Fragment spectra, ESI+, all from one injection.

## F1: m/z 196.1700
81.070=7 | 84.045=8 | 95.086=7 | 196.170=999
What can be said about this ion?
Composition C12H22NO+; not identified further. Eluted at 6.3 min. Collision energy 30.
Peak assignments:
- 81.070 = C6H9+ loss of C6H13NO
- 84.045 = C4H6NO+ loss of C8H16
- 95.086 = C7H11+ loss of C5H11NO
- 196.170 = C12H22NO+ (precursor)

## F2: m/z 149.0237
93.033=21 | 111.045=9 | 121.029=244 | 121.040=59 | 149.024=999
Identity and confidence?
Composition C8H5O3+; not identified further. Eluted at 6.3 min. Collision energy 30.
Peak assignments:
- 93.033 = C6H5O+ loss of C2O2
- 121.029 = C7H5O2+ loss of CO
- 149.024 = C8H5O3+ (precursor)

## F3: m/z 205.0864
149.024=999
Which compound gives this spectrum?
Composition C12H13O3+; not identified further. Eluted at 6.3 min. Collision energy 30.
Peak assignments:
- 149.024 = C8H5O3+ loss of C4H8

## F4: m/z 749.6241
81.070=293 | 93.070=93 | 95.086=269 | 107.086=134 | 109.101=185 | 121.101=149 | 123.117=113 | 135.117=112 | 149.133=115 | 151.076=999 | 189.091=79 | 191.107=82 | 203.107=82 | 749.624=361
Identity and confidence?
Ion formula probably C53H81O2+. Likely class: Prenol lipids. Eluted at 6.3 min. Collision energy 30.
Peak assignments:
- 81.070 = C6H9+
- 93.070 = C7H9+
- 95.086 = C7H11+
- 107.086 = C8H11+
- 109.101 = C8H13+
- 123.117 = C9H15+
- 135.117 = C10H15+
- 149.133 = C11H17+
- 151.076 = C9H11O2+
- 189.091 = C12H13O2+
- 191.107 = C12H15O2+
- 203.107 = C13H15O2+
- 749.624 = C53H81O2+ (precursor)
Chance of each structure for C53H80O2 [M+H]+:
- 0.23 Plastoquinone, CC(C)=CCCC(C)=CCCC(C)=CCCC(C)=CCCC(C)=CCCC(C)=CCCC(C)=CCCC(C)=CCCC(C)=CCC1=CC(=O)C(C)=C(C)C1=O
- 0.04 CC(C)=CCCC(C)=CCCC(C)=CCCC(C)=CCCC(C)=CCCC=C(C)CCC(C)=CCCC(C)=CCCC(C)=CCC1=CC(=O)C(C)=C(C)C1=O
- 0.73 something else

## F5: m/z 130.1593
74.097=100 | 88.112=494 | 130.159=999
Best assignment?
Composition C8H20N+; not identified further. Likely class: Organonitrogen compounds. Eluted at 6.3 min. Collision energy 30.
Peak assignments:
- 74.097 = C4H12N+ loss of C4H8
- 88.112 = C5H14N+ loss of C3H6
- 130.159 = C8H20N+ (precursor)

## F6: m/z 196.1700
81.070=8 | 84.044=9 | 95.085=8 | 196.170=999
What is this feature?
Composition C12H22NO+; not identified further. Eluted at 6.3 min. Collision energy 30.
Peak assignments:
- 81.070 = C6H9+ loss of C6H13NO
- 84.044 = C4H6NO+ loss of C8H16
- 95.085 = C7H11+ loss of C5H11NO
- 196.170 = C12H22NO+ (precursor)

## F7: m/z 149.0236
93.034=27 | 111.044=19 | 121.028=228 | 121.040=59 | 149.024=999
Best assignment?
Composition C8H5O3+; not identified further. Eluted at 6.3 min. Collision energy 30.
Peak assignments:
- 93.034 = C6H5O+ loss of C2O2
- 121.028 = C7H5O2+ loss of CO
- 149.024 = C8H5O3+ (precursor)

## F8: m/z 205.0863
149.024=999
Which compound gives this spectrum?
Composition C12H13O3+; not identified further. Eluted at 6.3 min. Collision energy 30.
Peak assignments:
- 149.024 = C8H5O3+ loss of C4H8

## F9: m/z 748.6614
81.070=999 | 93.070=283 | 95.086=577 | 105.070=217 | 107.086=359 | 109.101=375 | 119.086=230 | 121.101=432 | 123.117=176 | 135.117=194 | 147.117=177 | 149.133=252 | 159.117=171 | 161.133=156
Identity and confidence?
Ion formula probably C50H86NO3+. Eluted at 6.3 min. Collision energy 30.
Peak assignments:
- 81.070 = C6H9+
- 93.070 = C7H9+
- 95.086 = C7H11+
- 105.070 = C8H9+
- 107.086 = C8H11+
- 109.101 = C8H13+
- 119.086 = C9H11+
- 123.117 = C9H15+
- 135.117 = C10H15+
- 147.117 = C11H15+
- 149.133 = C11H17+
- 159.117 = C12H15+
- 161.133 = C12H17+

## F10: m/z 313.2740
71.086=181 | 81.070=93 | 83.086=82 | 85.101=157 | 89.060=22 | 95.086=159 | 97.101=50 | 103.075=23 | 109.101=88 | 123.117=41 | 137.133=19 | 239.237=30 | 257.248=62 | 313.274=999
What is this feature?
Composition C19H37O3+; not identified further. Likely class: Glycerolipids. May be an in-source fragment. Eluted at 6.3 min. Collision energy 30.
Peak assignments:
- 71.086 = C5H11+
- 81.070 = C6H9+
- 83.086 = C6H11+
- 85.101 = C6H13+
- 95.086 = C7H11+
- 97.101 = C7H13+
- 103.075 = C5H11O2+
- 109.101 = C8H13+
- 123.117 = C9H15+ loss of C10H22O3
- 137.133 = C10H17+ loss of C9H20O3
- 239.237 = C16H31O+ loss of C3H6O2
- 257.248 = C16H33O2+ loss of C3H4O
- 313.274 = C19H37O3+ (precursor)

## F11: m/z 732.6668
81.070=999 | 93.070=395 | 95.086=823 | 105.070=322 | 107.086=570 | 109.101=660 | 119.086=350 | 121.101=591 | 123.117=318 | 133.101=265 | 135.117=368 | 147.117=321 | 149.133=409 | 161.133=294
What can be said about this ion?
Ion C50H86NO2+, likely [M+NH4]+ of C50H82O2; structure open. Likely class: Prenol lipids. Eluted at 6.3 min. Collision energy 30.
Peak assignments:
- 81.070 = C6H9+
- 93.070 = C7H9+
- 95.086 = C7H11+
- 105.070 = C8H9+
- 107.086 = C8H11+
- 109.101 = C8H13+
- 119.086 = C9H11+
- 123.117 = C9H15+
- 133.101 = C10H13+
- 135.117 = C10H15+
- 147.117 = C11H15+
- 149.133 = C11H17+
- 161.133 = C12H17+

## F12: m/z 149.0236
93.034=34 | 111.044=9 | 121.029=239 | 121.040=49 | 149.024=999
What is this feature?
Composition C8H5O3+; not identified further. Eluted at 6.3 min. Collision energy 30.
Peak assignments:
- 93.034 = C6H5O+ loss of C2O2
- 121.029 = C7H5O2+ loss of CO
- 149.024 = C8H5O3+ (precursor)

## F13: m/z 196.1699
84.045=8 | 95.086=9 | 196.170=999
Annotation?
Composition C12H22NO+; not identified further. Eluted at 6.3 min. Collision energy 30.
Peak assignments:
- 84.045 = C4H6NO+ loss of C8H16
- 95.086 = C7H11+ loss of C5H11NO
- 196.170 = C12H22NO+ (precursor)

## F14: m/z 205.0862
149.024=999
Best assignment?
Composition C12H13O3+; not identified further. Eluted at 6.3 min. Collision energy 30.
Peak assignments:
- 149.024 = C8H5O3+ loss of C4H8

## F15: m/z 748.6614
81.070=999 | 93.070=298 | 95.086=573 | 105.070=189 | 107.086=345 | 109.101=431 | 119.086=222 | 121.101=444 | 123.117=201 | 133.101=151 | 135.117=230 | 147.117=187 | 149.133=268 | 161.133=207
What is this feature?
Ion formula probably C50H86NO3+. Eluted at 6.3 min. Collision energy 30.
Peak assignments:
- 81.070 = C6H9+
- 93.070 = C7H9+
- 95.086 = C7H11+
- 105.070 = C8H9+
- 107.086 = C8H11+
- 109.101 = C8H13+
- 119.086 = C9H11+
- 123.117 = C9H15+
- 133.101 = C10H13+
- 135.117 = C10H15+
- 147.117 = C11H15+
- 149.133 = C11H17+
- 161.133 = C12H17+

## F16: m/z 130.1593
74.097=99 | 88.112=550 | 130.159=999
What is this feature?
Composition C8H20N+; not identified further. Likely class: Organonitrogen compounds. Eluted at 6.4 min. Collision energy 30.
Peak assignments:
- 74.097 = C4H12N+ loss of C4H8
- 88.112 = C5H14N+ loss of C3H6
- 130.159 = C8H20N+ (precursor)

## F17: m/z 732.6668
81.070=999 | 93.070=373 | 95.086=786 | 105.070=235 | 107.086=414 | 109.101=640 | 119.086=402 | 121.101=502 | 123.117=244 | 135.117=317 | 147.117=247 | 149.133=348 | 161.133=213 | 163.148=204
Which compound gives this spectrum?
Ion C50H86NO2+, likely [M+NH4]+ of C50H82O2; structure open. Likely class: Prenol lipids. Eluted at 6.4 min. Collision energy 30.
Peak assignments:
- 81.070 = C6H9+
- 93.070 = C7H9+
- 95.086 = C7H11+
- 105.070 = C8H9+
- 107.086 = C8H11+
- 109.101 = C8H13+
- 119.086 = C9H11+
- 123.117 = C9H15+
- 135.117 = C10H15+
- 147.117 = C11H15+
- 149.133 = C11H17+
- 161.133 = C12H17+
- 163.148 = C12H19+

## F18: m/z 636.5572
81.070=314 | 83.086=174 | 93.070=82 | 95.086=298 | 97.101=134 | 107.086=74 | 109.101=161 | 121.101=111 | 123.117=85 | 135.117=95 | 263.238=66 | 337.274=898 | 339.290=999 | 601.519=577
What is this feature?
Level 3: DG 18:1_18:2 | C39H70O5 | [M+NH4]+. Eluted at 6.4 min. Collision energy 30.
Peak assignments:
- 81.070 = C6H9+
- 83.086 = C6H11+
- 93.070 = C7H9+
- 95.086 = C7H11+
- 97.101 = C7H13+
- 107.086 = C8H11+
- 109.101 = C8H13+
- 123.117 = C9H15+
- 135.117 = C10H15+
- 263.238 = C18H31O+
- 337.274 = C21H37O3+
- 339.290 = C21H39O3+
- 601.519 = C39H69O4+ loss of H2O + NH3

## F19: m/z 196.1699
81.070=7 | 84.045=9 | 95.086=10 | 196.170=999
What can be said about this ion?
Composition C12H22NO+; not identified further. Eluted at 6.4 min. Collision energy 30.
Peak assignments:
- 81.070 = C6H9+ loss of C6H13NO
- 84.045 = C4H6NO+ loss of C8H16
- 95.086 = C7H11+ loss of C5H11NO
- 196.170 = C12H22NO+ (precursor)

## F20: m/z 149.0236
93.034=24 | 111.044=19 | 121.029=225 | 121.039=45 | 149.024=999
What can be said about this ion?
Composition C8H5O3+; not identified further. Eluted at 6.4 min. Collision energy 30.
Peak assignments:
- 93.034 = C6H5O+ loss of C2O2
- 121.029 = C7H5O2+ loss of CO
- 149.024 = C8H5O3+ (precursor)

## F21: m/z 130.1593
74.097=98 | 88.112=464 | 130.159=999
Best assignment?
Composition C8H20N+; not identified further. Eluted at 6.4 min. Collision energy 30.
Peak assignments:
- 74.097 = C4H12N+ loss of C4H8
- 88.112 = C5H14N+ loss of C3H6
- 130.159 = C8H20N+ (precursor)

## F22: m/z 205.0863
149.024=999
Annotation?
Composition C12H13O3+; not identified further. Eluted at 6.4 min. Collision energy 30.
Peak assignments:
- 149.024 = C8H5O3+ loss of C4H8
Chance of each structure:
- 0.07 4-acetyl-2-prop-2-enoxybenzaldehyde, C=CCOc1cc(C(C)=O)ccc1C=O as [M+H]+
- 0.03 Monobutyl phthalate, CCCCOC(=O)c1ccccc1C(=O)O as [M+H-H2O]+
- 0.90 something else

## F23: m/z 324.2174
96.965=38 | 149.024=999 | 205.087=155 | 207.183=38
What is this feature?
Composition C18H30NO4+; not identified further. Likely class: Benzene and substituted derivatives. Eluted at 6.4 min. Collision energy 30.
Peak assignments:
- 149.024 = C8H5O3+ loss of C10H25NO
Chance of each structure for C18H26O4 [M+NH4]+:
- 0.11 Dipentyl phthalate, CCCCCOC(=O)c1ccccc1C(=O)OCCCCC
- 0.89 something else

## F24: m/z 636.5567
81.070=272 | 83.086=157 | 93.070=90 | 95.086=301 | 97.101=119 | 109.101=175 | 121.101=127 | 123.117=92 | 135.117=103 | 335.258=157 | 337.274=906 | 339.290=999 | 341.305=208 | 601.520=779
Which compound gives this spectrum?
Level 3: DG 18:1_18:2 | C39H70O5 | [M+NH4]+. Eluted at 6.4 min. Collision energy 30.
Peak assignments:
- 81.070 = C6H9+
- 83.086 = C6H11+
- 93.070 = C7H9+
- 95.086 = C7H11+
- 97.101 = C7H13+
- 109.101 = C8H13+
- 123.117 = C9H15+
- 135.117 = C10H15+
- 335.258 = C21H35O3+
- 337.274 = C21H37O3+
- 339.290 = C21H39O3+
- 341.305 = C21H41O3+
- 601.520 = C39H69O4+ loss of H2O + NH3

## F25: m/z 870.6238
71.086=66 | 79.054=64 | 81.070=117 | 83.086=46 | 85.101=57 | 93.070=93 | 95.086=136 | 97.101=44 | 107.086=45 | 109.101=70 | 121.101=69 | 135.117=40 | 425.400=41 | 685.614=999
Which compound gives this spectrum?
Level 3: PS 42:3 | C48H88NO10P | [M+H]+. Eluted at 6.4 min. Collision energy 30.
Peak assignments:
- 71.086 = C5H11+
- 79.054 = C6H7+
- 81.070 = C6H9+
- 83.086 = C6H11+
- 85.101 = C6H13+
- 93.070 = C7H9+
- 95.086 = C7H11+
- 97.101 = C7H13+
- 107.086 = C8H11+
- 109.101 = C8H13+
- 135.117 = C10H15+
- 425.400 = C27H53O3+
- 685.614 = C45H81O4+ loss of C3H8NO6P

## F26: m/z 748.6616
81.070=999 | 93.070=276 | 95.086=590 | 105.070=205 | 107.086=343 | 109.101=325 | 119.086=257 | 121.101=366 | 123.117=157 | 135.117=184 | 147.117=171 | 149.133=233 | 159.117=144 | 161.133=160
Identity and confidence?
Ion formula probably C50H86NO3+. Eluted at 6.4 min. Collision energy 30.
Peak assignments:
- 81.070 = C6H9+
- 93.070 = C7H9+
- 95.086 = C7H11+
- 105.070 = C8H9+
- 107.086 = C8H11+
- 109.101 = C8H13+
- 119.086 = C9H11+
- 123.117 = C9H15+
- 135.117 = C10H15+
- 147.117 = C11H15+
- 149.133 = C11H17+
- 159.117 = C12H15+
- 161.133 = C12H17+

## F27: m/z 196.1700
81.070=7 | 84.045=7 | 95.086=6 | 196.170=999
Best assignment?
Composition C12H22NO+; not identified further. Eluted at 6.4 min. Collision energy 30.
Peak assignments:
- 81.070 = C6H9+ loss of C6H13NO
- 84.045 = C4H6NO+ loss of C8H16
- 95.086 = C7H11+ loss of C5H11NO
- 196.170 = C12H22NO+ (precursor)

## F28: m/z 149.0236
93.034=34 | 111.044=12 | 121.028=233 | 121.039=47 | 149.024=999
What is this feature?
Composition C8H5O3+; not identified further. Eluted at 6.4 min. Collision energy 30.
Peak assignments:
- 93.034 = C6H5O+ loss of C2O2
- 121.028 = C7H5O2+ loss of CO
- 149.024 = C8H5O3+ (precursor)

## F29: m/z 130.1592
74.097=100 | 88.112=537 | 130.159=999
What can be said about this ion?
Composition C8H20N+; not identified further. Likely class: Organonitrogen compounds. Eluted at 6.4 min. Collision energy 30.
Peak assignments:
- 74.097 = C4H12N+ loss of C4H8
- 88.112 = C5H14N+ loss of C3H6
- 130.159 = C8H20N+ (precursor)

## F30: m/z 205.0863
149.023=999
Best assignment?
Composition C12H13O3+; not identified further. Eluted at 6.4 min. Collision energy 30.
Peak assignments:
- 149.023 = C8H5O3+ loss of C4H8

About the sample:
Species: Arabidopsis thaliana
Mass spectrometer: Thermo Q Exactive HF hybrid Orbitrap
Material: plant tissue
Method: lipidomics, CSH C18, positive mode
Data set: Arabidopsis Nit1 knockout metabolomics
